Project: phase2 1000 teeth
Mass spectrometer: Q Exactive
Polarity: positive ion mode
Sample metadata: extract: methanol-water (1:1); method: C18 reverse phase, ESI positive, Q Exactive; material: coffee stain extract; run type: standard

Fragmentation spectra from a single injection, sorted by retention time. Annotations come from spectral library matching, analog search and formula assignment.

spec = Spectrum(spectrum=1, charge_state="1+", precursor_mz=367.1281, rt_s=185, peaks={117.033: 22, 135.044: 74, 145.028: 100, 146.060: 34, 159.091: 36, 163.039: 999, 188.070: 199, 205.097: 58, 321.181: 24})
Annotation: Level 2: N-Caffeoyltryptophan | C20H18N2O5 | [M+H]+ | O=C(C=Cc1ccc(O)c(O)c1)NC(Cc1c[nH]c2ccccc12)C(=O)O. Belongs to Carboxylic acids and derivatives.
Peak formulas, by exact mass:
m/z 205.097 C11H13N2O2+
m/z 188.070 C11H10NO2+
m/z 163.039 C9H7O3+ caffeoyl acylium
m/z 159.091 C10H11N2+ tryptophan immonium
m/z 146.060 C9H8NO+
m/z 145.028 C9H5O2+
m/z 135.044 C8H7O2+
m/z 117.033 C8H5O+

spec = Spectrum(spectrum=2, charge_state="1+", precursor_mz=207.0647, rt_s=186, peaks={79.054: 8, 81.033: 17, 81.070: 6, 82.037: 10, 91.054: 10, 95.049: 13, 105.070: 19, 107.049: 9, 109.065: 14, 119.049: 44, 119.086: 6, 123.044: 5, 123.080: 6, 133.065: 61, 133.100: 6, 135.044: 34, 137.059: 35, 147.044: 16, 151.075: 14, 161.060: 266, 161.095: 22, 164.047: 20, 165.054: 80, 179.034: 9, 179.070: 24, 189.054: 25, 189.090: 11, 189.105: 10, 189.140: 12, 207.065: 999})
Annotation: Likely formula C11H10O4 ([M+H]+, ion C11H11O4+).
Peak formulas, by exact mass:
m/z 207.065 C11H11O4+ precursor
m/z 189.054 C11H9O3+
m/z 179.070 C10H11O3+
m/z 165.054 C9H9O3+
m/z 161.060 C10H9O2+
m/z 151.075 C9H11O2+
m/z 147.044 C9H7O2+
m/z 137.059 C8H9O2+
m/z 135.044 C8H7O2+
m/z 133.065 C9H9O+
m/z 119.049 C8H7O+
m/z 109.065 C7H9O+
m/z 105.070 C8H9+
m/z 95.049 C6H7O+
m/z 81.033 C5H5O+

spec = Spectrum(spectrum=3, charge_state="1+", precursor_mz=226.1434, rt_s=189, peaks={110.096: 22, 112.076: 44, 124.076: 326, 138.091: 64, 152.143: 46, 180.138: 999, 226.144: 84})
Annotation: Likely formula C12H19NO3 ([M+H]+, ion C12H20NO3+).
Peak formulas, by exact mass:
m/z 226.144 C12H20NO3+ precursor
m/z 180.138 C11H18NO+
m/z 152.143 C10H18N+
m/z 138.091 C8H12NO+
m/z 124.076 C7H10NO+
m/z 112.076 C6H10NO+

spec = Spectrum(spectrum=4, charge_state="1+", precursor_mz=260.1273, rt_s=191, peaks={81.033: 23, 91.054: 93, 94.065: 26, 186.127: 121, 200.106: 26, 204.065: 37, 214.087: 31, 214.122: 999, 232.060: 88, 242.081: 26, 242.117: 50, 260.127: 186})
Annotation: Ion formula C15H18NO3+; adduct and structure open.
Peak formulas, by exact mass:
m/z 260.127 C15H18NO3+ precursor
m/z 242.117 C15H16NO2+
m/z 214.122 C14H16NO+
m/z 186.127 C13H16N+
m/z 91.054 C7H7+

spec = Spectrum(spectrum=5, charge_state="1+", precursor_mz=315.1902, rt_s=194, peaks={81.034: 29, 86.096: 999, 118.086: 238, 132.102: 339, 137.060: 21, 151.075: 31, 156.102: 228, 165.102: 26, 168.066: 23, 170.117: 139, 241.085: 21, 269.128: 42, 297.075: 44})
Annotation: Likely formula C15H26N2O5 ([M+H]+, ion C15H27N2O5+).
Peak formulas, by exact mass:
m/z 170.117 C9H16NO2+
m/z 156.102 C8H14NO2+
m/z 132.102 C6H14NO2+
m/z 118.086 C5H12NO2+
m/z 86.096 C5H12N+

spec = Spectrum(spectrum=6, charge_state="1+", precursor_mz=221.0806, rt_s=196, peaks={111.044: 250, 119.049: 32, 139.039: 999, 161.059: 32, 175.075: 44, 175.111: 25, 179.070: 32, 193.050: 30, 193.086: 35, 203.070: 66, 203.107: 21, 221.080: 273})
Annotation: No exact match. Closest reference: 3,4-Dihydroxymandelic acid, O=C(O)C(O)c1ccc(O)c(O)c1 ([M+H-H2O]+ 167.0339), shifted by +54.0470 (+C4H6). Ion formula C12H13O4+. Treat the relationship as a lead only.
Peak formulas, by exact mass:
m/z 221.080 C12H13O4+ precursor
m/z 203.070 C12H11O3+
m/z 193.086 C11H13O3+
m/z 175.075 C11H11O2+
m/z 139.039 C7H7O3+
m/z 111.044 C6H7O2+

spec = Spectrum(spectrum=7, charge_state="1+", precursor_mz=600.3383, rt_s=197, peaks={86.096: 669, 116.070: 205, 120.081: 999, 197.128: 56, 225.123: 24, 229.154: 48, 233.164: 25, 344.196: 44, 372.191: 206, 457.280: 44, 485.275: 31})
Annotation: Likely formula C31H45N5O7 ([M+H]+, ion C31H46N5O7+).
Peak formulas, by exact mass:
m/z 457.280 C25H37N4O4+
m/z 372.191 C20H26N3O4+
m/z 344.196 C19H26N3O3+
m/z 229.154 C11H21N2O3+
m/z 197.128 C10H17N2O2+
m/z 120.081 C8H10N+
m/z 116.070 C5H10NO2+
m/z 86.096 C5H12N+
Chance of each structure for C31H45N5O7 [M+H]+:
CCC(C)C(NC(=O)C(Cc1ccccc1)NC(=O)C(CC(C)C)NC(=O)C1CCC(=O)N1)C(=O)N1CCCC1C(=O)O (in silico), p=0.09
CCC(C)C(NC(=O)C1CCC(=O)N1)C(=O)NC(Cc1ccccc1)C(=O)NC(C(=O)N1CCCC1C(=O)O)C(C)CC (in silico), p=0.07
other, p=0.84

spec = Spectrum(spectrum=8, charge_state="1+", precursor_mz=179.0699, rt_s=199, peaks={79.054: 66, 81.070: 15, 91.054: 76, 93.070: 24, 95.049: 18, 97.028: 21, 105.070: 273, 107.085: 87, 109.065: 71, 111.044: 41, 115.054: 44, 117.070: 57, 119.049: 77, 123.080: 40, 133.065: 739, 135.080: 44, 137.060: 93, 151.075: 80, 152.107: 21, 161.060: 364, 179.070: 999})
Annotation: Ion formula C10H11O3+; adduct and structure open.
Peak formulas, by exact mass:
m/z 179.070 C10H11O3+ precursor
m/z 161.060 C10H9O2+
m/z 151.075 C9H11O2+
m/z 137.060 C8H9O2+
m/z 135.080 C9H11O+
m/z 133.065 C9H9O+
m/z 123.080 C8H11O+
m/z 119.049 C8H7O+
m/z 117.070 C9H9+
m/z 115.054 C9H7+
m/z 111.044 C6H7O2+
m/z 109.065 C7H9O+
m/z 107.085 C8H11+
m/z 105.070 C8H9+
m/z 91.054 C7H7+
m/z 79.054 C6H7+
